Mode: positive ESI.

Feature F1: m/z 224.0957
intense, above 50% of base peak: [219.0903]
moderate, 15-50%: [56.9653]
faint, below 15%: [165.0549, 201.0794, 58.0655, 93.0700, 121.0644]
No confident match or formula. tR 283 s.

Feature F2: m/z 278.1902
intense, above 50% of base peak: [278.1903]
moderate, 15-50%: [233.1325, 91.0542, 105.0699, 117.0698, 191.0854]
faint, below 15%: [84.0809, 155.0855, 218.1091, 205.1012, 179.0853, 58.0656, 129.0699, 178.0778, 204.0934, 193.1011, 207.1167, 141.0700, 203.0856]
Peaks explained: 233.1325 C18H17+, 117.0698 C9H9+, 105.0699 C8H9+, 91.0542 C7H7+. Amitriptyline, C20H23N, [M+H]+, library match (level 2). SMILES CN(C)CCC=C1c2ccccc2CCc2ccccc21 Isomers are not excluded. Belongs to Benzenoids / Dibenzocycloheptenes. tR 266 s.

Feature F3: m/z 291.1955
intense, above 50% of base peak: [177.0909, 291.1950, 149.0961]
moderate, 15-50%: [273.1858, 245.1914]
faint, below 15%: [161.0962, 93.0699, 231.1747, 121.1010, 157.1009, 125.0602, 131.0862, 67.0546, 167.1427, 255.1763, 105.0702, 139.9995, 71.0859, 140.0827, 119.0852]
Fragment formulas: 177.0909 C11H13O2+, 149.0961 C10H13O+. Composition C18H27O3+; not identified further. tR 253 s.

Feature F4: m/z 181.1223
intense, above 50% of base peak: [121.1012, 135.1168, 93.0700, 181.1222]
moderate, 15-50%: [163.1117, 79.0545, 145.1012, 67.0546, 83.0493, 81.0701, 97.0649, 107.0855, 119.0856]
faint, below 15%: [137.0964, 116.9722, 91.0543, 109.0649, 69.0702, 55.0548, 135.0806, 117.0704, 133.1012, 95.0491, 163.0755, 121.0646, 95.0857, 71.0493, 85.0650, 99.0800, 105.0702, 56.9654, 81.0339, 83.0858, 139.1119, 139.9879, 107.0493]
Fragment formulas: 163.1117 C11H15O+, 145.1012 C11H13+, 135.1168 C10H15+, 121.1012 C9H13+, 93.0700 C7H9+, 79.0545 C6H7+. Composition C11H17O2+; not identified further. tR 250 s.

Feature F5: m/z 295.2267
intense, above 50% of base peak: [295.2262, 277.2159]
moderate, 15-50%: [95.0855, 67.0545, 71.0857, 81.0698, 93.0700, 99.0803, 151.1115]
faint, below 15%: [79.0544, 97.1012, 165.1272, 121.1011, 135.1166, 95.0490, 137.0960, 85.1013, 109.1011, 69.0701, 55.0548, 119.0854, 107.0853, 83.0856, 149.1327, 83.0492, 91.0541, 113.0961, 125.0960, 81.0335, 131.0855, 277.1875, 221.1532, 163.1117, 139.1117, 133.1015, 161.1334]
Assigned ions: 277.2159 C18H29O2+, 95.0855 C7H11+, 71.0857 C5H11+, 67.0545 C5H7+. Composition C18H31O3+; not identified further. tR 279 s.

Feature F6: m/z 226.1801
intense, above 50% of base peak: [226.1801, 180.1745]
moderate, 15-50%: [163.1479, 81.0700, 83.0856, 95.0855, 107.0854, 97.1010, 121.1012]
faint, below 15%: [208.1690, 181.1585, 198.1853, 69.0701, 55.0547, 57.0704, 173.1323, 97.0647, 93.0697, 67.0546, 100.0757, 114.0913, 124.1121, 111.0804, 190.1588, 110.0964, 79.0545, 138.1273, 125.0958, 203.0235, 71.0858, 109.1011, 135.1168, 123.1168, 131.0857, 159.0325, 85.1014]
Assigned ions: 180.1745 C12H22N+, 163.1479 C12H19+, 81.0700 C6H9+. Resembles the [M+H-H2O]+ spectrum of FA 13:1;O2 (m/z 227.1642); the precursor differs by +HN -O. That gives C13H24NO2+. Probably O replaced by NH (such as acid to amide); the site is not known. The link is tentative. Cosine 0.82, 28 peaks. tR 263 s.

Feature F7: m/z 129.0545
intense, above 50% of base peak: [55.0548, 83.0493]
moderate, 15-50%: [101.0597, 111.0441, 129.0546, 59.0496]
Main product ions: 111.0441 C6H7O2+, 101.0597 C5H9O2+, 83.0493 C5H7O+, 59.0496 C3H7O+, 55.0548 C4H7+. Ion C6H9O3+, likely [M+H]+ of C6H8O3; structure open. Likely class: Lactones. tR 259 s.
Structure candidates for C6H8O3 [M+H]+, most likely first: 14% Oxepane-2,7-dione, O=C1CCCCC(=O)O1 | 86% other

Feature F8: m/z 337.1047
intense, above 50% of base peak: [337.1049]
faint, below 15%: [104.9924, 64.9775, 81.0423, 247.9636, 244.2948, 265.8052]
No annotation. tR 241 s.

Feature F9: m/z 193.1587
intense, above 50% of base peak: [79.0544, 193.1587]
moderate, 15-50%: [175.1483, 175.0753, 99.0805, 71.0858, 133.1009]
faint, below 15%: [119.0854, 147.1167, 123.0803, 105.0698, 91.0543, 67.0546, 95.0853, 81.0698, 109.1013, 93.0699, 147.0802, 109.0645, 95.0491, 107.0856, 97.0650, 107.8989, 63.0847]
Main product ions: 175.1483 C13H19+, 99.0805 C6H11O+, 79.0544 C6H7+, 71.0858 C5H11+. Composition C13H21O+; not identified further. tR 219 s.

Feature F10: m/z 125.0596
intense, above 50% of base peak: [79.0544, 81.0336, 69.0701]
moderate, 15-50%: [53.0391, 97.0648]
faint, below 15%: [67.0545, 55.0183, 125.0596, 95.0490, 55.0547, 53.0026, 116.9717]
Fragment formulas: 97.0648 C6H9O+, 81.0336 C5H5O+, 79.0544 C6H7+, 69.0701 C5H9+, 67.0545 C5H7+, 53.0391 C4H5+. Composition C7H9O2+; not identified further. tR 283 s.

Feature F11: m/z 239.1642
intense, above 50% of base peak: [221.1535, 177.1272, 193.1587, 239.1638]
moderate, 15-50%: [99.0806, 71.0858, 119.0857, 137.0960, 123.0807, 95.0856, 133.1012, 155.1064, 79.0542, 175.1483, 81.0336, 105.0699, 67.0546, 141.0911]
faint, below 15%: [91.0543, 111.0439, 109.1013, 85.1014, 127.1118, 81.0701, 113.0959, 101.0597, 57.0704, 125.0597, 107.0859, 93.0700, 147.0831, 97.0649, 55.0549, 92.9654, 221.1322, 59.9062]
Assigned ions: 221.1535 C14H21O2+, 193.1587 C13H21O+, 177.1272 C12H17O+. Composition C14H23O3+; not identified further. tR 231 s.

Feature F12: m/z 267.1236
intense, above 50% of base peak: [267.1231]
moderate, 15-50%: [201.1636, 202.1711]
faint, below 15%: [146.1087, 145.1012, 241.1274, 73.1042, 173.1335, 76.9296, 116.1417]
No annotation. tR 253 s.

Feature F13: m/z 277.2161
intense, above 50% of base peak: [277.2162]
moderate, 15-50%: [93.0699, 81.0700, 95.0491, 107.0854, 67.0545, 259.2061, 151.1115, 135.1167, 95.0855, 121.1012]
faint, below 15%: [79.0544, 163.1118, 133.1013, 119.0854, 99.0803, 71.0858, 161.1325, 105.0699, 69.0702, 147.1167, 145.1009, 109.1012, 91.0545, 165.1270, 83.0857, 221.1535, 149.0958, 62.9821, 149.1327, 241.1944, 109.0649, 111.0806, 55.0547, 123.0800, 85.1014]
Fragments: 107.0854 C8H11+, 95.0491 C6H7O+, 93.0699 C7H9+, 81.0700 C6H9+. Composition C18H29O2+; not identified further. tR 280 s.

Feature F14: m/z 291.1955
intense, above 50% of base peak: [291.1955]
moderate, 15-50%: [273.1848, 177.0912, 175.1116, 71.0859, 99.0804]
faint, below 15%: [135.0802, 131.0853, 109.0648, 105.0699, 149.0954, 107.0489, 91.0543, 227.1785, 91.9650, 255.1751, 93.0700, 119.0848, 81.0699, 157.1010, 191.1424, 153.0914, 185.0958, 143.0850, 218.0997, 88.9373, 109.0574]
Assigned ions: 273.1848 C18H25O2+, 177.0912 C11H13O2+, 175.1116 C12H15O+. Composition C18H27O3+; not identified further. tR 229 s.

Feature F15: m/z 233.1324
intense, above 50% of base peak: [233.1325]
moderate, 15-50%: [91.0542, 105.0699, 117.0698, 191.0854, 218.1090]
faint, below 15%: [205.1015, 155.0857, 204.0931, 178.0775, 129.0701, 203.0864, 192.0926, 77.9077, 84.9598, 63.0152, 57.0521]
Main product ions: 117.0698 C9H9+, 105.0699 C8H9+, 91.0542 C7H7+. Composition C18H17+; not identified further. tR 267 s.

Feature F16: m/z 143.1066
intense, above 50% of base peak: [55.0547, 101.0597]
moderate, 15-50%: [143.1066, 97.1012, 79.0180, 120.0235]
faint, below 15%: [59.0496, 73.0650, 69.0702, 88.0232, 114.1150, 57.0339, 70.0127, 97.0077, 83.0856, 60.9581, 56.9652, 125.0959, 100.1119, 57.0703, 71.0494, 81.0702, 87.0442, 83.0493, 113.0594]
Fragment formulas: 101.0597 C5H9O2+, 97.1012 C7H13+, 55.0547 C4H7+. Ion C8H15O2+, likely [M+H]+ of C8H14O2; structure open. tR 279 s.

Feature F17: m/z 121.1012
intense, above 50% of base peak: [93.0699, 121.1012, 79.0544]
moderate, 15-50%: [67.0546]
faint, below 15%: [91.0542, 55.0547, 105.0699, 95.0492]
Peaks explained: 93.0699 C7H9+, 79.0544 C6H7+, 67.0546 C5H7+. Composition C9H13+; not identified further. tR 224 s.

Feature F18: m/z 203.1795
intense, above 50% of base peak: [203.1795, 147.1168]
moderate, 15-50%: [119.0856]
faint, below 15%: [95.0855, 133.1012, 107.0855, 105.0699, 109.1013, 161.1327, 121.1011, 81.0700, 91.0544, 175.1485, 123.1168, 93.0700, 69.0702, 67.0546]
Fragments: 147.1168 C11H15+, 119.0856 C9H11+. Composition C15H23+; not identified further. tR 252 s.

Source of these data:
Source given for the study: environmental samples
Acquired on: Q Exactive
Method: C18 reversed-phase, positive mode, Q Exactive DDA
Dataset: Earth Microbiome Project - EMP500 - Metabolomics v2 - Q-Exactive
